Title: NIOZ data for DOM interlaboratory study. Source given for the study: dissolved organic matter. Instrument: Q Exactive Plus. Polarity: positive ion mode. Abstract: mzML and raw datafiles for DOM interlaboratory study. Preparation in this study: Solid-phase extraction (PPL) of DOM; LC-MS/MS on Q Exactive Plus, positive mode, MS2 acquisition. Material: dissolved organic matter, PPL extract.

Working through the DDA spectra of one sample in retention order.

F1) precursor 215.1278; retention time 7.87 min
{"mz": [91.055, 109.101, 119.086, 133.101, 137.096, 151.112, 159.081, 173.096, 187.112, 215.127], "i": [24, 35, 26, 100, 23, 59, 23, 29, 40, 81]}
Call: Composition C11H19O4+; not identified further.

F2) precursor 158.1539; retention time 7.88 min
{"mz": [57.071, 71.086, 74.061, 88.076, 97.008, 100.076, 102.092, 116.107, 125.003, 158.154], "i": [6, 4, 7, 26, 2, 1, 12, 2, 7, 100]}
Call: Fragment formulas: 102.092 C5H12NO+, 88.076 C4H10NO+, 74.061 C3H8NO+, 57.071 C4H9+. Likely formula C9H19NO ([M+H]+, ion C9H20NO+).
Structure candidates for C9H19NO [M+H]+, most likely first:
- 0.32 Nonanamide, CCCCCCCCC(N)=O
- 0.68 other

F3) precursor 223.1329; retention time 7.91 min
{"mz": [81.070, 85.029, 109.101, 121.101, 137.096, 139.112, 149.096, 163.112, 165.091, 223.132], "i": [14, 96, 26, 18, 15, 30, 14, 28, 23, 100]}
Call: No confident match or formula.

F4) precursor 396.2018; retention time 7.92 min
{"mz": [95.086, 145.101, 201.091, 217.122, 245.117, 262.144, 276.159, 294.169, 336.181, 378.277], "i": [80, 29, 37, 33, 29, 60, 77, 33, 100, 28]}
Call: Fragment formulas: 336.181 C18H26NO5+, 276.159 C16H22NO3+, 95.086 C7H11+. Composition C20H30NO7+; not identified further. Likely class: Carboxylic acids and derivatives.

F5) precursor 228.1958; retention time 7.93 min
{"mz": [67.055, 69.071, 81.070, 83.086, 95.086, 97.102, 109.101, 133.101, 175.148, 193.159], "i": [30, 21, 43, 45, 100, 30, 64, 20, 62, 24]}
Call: Main product ions: 175.148 C13H19+, 109.101 C8H13+, 95.086 C7H11+, 83.086 C6H11+. Composition C13H26NO2+; not identified further. Likely class: Fatty Acyls.

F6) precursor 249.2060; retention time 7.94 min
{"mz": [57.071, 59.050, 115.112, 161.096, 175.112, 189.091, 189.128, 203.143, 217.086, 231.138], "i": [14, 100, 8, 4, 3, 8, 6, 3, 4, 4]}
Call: Peaks explained: 115.112 C7H15O+, 59.050 C3H7O+, 57.071 C4H9+. Likely formula C13H28O4 ([M+H]+, ion C13H29O4+). Likely class: Organooxygen compounds.
Structure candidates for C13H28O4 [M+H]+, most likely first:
- 0.11 Tri(propylene glycol) butyl ether, CCCCOCC(C)OCC(C)OCC(C)O
- 0.04 2-[2-(2-butoxypropoxy)propoxy]propan-1-ol, CCCCOC(C)COC(C)COC(C)CO
- 0.03 3-[3-(3-butoxypropoxy)propoxy]propan-1-ol, CCCCOCCCOCCCOCCCO
- 0.82 other

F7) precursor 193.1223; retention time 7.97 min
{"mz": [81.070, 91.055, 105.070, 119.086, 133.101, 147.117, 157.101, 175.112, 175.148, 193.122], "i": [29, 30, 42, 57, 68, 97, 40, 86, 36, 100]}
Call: Peaks explained: 175.112 C12H15O+, 147.117 C11H15+, 133.101 C10H13+, 119.086 C9H11+. Composition C12H17O2+; not identified further.

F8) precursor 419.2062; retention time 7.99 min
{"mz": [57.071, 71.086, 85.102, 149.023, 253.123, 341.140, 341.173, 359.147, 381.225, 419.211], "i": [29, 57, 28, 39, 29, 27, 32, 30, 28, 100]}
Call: Fragment formulas: 253.123 C17H17O2+, 149.023 C8H5O3+, 85.102 C6H13+, 71.086 C5H11+, 57.071 C4H9+. Composition C23H31O7+; not identified further.

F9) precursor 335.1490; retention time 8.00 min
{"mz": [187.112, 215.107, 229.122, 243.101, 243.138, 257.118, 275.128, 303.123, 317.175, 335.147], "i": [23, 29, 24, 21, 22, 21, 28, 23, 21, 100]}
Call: Not annotated.

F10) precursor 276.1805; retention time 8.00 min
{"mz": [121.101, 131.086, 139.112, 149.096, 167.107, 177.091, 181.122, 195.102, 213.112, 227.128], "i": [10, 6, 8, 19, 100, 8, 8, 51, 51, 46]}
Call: Fragment formulas: 213.112 C11H17O4+, 195.102 C11H15O3+, 167.107 C10H15O2+. Likely formula C13H22O5 ([M+NH4]+, ion C13H26NO5+).
Structure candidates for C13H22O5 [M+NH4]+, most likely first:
- 0.43 dimethyl 4-oxoundecanedioate, COC(=O)CCCCCCC(=O)CCC(=O)OC
- 0.09 dimethyl 6-oxoundecanedioate, COC(=O)CCCCC(=O)CCCCC(=O)OC
- 0.06 dimethyl 5-oxoundecanedioate, COC(=O)CCCCCC(=O)CCCC(=O)OC
- 0.06 dimethyl 2-(4-oxobutyl)heptanedioate, COC(=O)CCCCC(CCCC=O)C(=O)OC
- 0.36 other

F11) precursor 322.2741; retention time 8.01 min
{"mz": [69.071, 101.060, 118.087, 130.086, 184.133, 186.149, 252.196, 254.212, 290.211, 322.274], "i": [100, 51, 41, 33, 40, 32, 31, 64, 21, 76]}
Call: Main product ions: 254.212 C15H28NO2+, 184.133 C10H18NO2+, 130.086 C6H12NO2+, 118.087 C5H12NO2+, 101.060 C5H9O2+, 69.071 C5H9+. Composition C20H36NO2+; not identified further.

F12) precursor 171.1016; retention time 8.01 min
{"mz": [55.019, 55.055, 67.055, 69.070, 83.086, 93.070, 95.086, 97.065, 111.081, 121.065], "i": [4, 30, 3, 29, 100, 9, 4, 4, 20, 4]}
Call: Fragments: 83.086 C6H11+, 69.070 C5H9+, 55.055 C4H7+. Composition C9H15O3+; not identified further.

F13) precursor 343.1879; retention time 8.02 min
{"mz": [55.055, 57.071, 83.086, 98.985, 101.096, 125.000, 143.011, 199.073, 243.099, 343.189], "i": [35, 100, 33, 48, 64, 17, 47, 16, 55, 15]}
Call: Assigned ions: 243.099 C8H20O6P+, 101.096 C6H13O+, 57.071 C4H9+. Likely formula C14H31O7P ([M+H]+, ion C14H32O7P+). Likely class: Organic phosphoric acids and derivatives.
Structure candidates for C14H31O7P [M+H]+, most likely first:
- 0.30 bis(2-butoxyethyl) 2-hydroxyethyl phosphate, CCCCOCCOP(=O)(OCCO)OCCOCCCC
- 0.11 CCCCOCCOCCOP(=O)(O)OCCOCCCC (in silico)
- 0.59 other

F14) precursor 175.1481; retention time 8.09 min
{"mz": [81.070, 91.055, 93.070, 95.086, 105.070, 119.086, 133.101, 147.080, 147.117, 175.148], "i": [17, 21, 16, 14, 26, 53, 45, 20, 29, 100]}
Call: Assigned ions: 147.117 C11H15+, 133.101 C10H13+, 119.086 C9H11+, 105.070 C8H9+, 91.055 C7H7+, 81.070 C6H9+. Composition C13H19+; not identified further.
Structure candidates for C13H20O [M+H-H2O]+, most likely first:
- 0.12 2,5,5-trimethyl-1,3,6,7-tetrahydronaphthalen-2-ol, CC1(O)CC=C2C(=CCCC2(C)C)C1
- 0.03 CC1=CC2=CC(O)CC(C)(C)C2CC1 (in silico)
- 0.85 other

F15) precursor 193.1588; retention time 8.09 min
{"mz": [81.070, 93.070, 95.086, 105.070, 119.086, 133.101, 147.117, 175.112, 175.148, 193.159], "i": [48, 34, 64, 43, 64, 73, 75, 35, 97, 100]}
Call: Composition C13H21O+; not identified further. May be an in-source fragment.

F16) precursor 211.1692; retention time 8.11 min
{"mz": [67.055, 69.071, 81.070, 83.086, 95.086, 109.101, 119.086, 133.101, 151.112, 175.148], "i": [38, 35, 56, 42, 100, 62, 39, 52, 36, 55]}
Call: Assigned ions: 175.148 C13H19+, 109.101 C8H13+, 95.086 C7H11+, 81.070 C6H9+. Composition C13H23O2+; not identified further.

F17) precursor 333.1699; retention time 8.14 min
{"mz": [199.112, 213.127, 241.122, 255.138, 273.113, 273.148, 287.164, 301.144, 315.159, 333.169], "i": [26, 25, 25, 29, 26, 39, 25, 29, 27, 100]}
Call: Fragments: 315.159 C19H23O4+, 301.144 C18H21O4+, 273.148 C17H21O3+, 255.138 C17H19O2+. Composition C19H25O5+; not identified further.

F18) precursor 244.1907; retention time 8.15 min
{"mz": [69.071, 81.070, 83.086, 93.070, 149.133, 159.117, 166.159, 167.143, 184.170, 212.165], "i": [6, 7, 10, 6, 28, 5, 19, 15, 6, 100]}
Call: Fragment formulas: 212.165 C12H22NO2+, 166.159 C11H20N+, 149.133 C11H17+. Likely formula C13H25NO3 ([M+H]+, ion C13H26NO3+). Likely class: Fatty Acyls.

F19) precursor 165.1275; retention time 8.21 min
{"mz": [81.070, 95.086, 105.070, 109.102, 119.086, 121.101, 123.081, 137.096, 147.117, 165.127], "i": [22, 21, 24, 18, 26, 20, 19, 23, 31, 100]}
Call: Fragment formulas: 147.117 C11H15+, 119.086 C9H11+, 105.070 C8H9+. Composition C11H17O+; not identified further.

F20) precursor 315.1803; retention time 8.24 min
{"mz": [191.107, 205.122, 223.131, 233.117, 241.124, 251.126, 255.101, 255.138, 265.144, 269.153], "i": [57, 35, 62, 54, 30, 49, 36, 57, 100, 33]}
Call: Main product ions: 265.144 C15H21O4+, 233.117 C14H17O3+, 205.122 C13H17O2+. Likely formula C16H26O6 ([M+H]+, ion C16H27O6+).

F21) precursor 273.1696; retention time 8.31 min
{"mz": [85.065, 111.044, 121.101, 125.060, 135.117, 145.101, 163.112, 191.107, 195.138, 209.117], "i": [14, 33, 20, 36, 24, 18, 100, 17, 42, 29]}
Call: Likely formula C14H24O5 ([M+H]+, ion C14H25O5+).

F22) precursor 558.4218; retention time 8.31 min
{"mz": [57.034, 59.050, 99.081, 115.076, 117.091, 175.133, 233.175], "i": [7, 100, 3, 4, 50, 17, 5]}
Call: Peaks explained: 175.133 C9H19O3+, 117.091 C6H13O2+, 59.050 C3H7O+. [M+NH4]+ of C27H56O10: PPG (9), CC(O)COC(C)COC(C)COC(C)COC(C)COC(C)COC(C)COC(C)COC(C)CO. Likely class: Organooxygen compounds.
Structure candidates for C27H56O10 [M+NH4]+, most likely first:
- 0.97 PPG (9), CC(O)COC(C)COC(C)COC(C)COC(C)COC(C)COC(C)COC(C)COC(C)CO
- 0.03 other

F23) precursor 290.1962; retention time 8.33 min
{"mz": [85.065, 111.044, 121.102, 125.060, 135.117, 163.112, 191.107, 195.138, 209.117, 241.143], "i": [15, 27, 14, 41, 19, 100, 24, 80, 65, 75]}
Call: Composition C14H28NO5+; not identified further.

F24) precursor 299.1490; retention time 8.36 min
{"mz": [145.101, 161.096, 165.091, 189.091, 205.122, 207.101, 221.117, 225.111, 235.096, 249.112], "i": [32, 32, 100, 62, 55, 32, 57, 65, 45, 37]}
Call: Peaks explained: 189.091 C12H13O2+, 165.091 C10H13O2+. Likely formula C15H22O6 ([M+H]+, ion C15H23O6+).

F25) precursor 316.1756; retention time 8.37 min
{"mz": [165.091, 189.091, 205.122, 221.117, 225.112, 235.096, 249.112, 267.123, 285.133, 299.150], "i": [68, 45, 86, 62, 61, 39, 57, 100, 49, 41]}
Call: Fragment formulas: 267.123 C14H19O5+, 249.112 C14H17O4+, 225.112 C12H17O4+, 221.117 C13H17O3+, 205.122 C13H17O2+, 165.091 C10H13O2+. Likely formula C15H22O6 ([M+NH4]+, ion C15H26NO6+).

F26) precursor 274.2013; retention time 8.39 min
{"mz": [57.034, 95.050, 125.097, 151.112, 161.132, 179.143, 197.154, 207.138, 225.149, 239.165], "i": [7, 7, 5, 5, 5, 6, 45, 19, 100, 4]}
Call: Fragment formulas: 225.149 C13H21O3+, 197.154 C12H21O2+. Likely formula C14H24O4 ([M+NH4]+, ion C14H28NO4+).

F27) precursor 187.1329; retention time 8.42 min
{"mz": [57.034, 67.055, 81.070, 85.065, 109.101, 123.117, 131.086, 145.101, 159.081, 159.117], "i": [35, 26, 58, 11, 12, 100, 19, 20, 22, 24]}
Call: Peaks explained: 123.117 C9H15+, 109.101 C8H13+, 85.065 C5H9O+, 81.070 C6H9+, 67.055 C5H7+, 57.034 C3H5O+. Likely formula C10H18O3 ([M+H]+, ion C10H19O3+).

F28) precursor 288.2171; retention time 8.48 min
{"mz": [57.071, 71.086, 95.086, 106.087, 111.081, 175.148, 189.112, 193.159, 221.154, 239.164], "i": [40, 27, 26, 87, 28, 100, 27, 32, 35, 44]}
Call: Composition C15H30NO4+; not identified further.

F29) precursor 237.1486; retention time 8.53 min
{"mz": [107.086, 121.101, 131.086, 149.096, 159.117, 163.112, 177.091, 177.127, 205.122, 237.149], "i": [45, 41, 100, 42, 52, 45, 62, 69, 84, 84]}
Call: Fragment formulas: 205.122 C13H17O2+, 177.127 C12H17O+, 131.086 C10H11+. Composition C14H21O3+; not identified further.

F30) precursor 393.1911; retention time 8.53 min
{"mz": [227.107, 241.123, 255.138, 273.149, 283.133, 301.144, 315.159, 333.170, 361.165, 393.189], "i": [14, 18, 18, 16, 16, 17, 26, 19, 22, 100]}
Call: No confident match or formula.

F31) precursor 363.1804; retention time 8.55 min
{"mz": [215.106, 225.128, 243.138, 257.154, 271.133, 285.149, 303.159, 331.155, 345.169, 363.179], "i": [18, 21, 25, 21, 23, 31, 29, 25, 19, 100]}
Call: Not annotated.

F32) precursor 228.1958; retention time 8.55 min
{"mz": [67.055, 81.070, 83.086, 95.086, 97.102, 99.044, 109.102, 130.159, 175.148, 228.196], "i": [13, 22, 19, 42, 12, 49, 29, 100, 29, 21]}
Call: Peaks explained: 175.148 C13H19+, 130.159 C8H20N+, 109.102 C8H13+, 99.044 C5H7O2+, 95.086 C7H11+, 81.070 C6H9+. Composition C13H26NO2+; not identified further.

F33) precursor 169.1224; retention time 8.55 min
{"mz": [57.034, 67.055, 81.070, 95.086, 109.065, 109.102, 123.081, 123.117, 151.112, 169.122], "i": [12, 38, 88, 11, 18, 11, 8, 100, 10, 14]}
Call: Main product ions: 123.117 C9H15+, 81.070 C6H9+, 67.055 C5H7+. Composition C10H17O2+; not identified further.

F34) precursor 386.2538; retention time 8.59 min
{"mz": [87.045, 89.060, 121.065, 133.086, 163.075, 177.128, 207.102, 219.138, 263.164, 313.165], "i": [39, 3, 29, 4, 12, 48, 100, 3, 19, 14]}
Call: Fragments: 207.102 C12H15O3+, 177.128 C12H17O+, 87.045 C4H7O2+. Composition C20H36NO6+; not identified further. Likely class: Benzene and substituted derivatives.

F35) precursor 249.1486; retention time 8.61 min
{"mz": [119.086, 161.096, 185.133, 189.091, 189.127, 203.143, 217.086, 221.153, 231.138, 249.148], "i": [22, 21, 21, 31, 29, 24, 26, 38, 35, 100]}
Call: Fragments: 231.138 C15H19O2+, 221.153 C14H21O2+, 189.127 C13H17O+, 189.091 C12H13O2+. Composition C15H21O3+; not identified further.

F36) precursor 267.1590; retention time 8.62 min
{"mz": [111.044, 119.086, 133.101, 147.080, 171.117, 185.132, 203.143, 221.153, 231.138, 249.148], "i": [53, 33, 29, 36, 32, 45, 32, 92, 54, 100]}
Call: Main product ions: 249.148 C15H21O3+, 231.138 C15H19O2+, 221.153 C14H21O2+, 111.044 C6H7O2+. Composition C15H23O4+; not identified further. Likely class: Prenol lipids.

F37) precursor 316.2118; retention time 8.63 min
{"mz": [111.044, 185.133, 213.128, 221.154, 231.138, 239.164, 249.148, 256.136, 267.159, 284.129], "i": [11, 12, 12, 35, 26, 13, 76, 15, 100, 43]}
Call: Main product ions: 267.159 C15H23O4+, 249.148 C15H21O3+, 231.138 C15H19O2+, 221.154 C14H21O2+, 213.128 C15H17O+, 185.133 C14H17+. Likely formula C16H26O5 ([M+NH4]+, ion C16H30NO5+).

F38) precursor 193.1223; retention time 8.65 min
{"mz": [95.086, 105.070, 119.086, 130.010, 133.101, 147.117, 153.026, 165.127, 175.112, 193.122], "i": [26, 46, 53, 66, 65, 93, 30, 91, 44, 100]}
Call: Peaks explained: 175.112 C12H15O+, 165.127 C11H17O+, 147.117 C11H15+, 133.101 C10H13+, 119.086 C9H11+, 105.070 C8H9+. Composition C12H17O2+; not identified further.
